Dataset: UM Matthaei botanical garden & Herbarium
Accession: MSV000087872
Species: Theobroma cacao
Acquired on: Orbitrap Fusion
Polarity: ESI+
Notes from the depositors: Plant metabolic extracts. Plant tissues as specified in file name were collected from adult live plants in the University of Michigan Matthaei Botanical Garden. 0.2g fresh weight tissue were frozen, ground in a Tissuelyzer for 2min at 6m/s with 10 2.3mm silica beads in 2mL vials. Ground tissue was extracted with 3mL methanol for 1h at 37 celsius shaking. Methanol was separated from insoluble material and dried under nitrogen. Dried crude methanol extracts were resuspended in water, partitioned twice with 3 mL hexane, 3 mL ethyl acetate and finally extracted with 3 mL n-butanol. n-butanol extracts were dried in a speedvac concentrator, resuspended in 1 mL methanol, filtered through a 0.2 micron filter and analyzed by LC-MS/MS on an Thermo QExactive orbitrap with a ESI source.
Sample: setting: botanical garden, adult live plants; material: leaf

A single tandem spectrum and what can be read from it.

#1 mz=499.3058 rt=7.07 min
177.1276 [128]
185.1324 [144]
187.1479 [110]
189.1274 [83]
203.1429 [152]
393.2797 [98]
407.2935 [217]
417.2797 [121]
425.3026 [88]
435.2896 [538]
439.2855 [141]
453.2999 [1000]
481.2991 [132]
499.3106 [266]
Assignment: The ion is C30H43O6+.
Peak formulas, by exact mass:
- 177.1276 = C12H17O+
- 185.1324 = C14H17+
- 187.1479 = C14H19+
- 189.1274 = C13H17O+
- 203.1429 = C14H19O+
- 393.2797 = C27H37O2+
- 417.2797 = C29H37O2+ (CH6O4 lost)
- 435.2896 = C29H39O3+ (CH2O2 + H2O lost)
- 439.2855 = C28H39O4+ (C2H4O2 lost)
- 453.2999 = C29H41O4+ (CH2O2 lost)
- 499.3106 = C30H43O6+ precursor
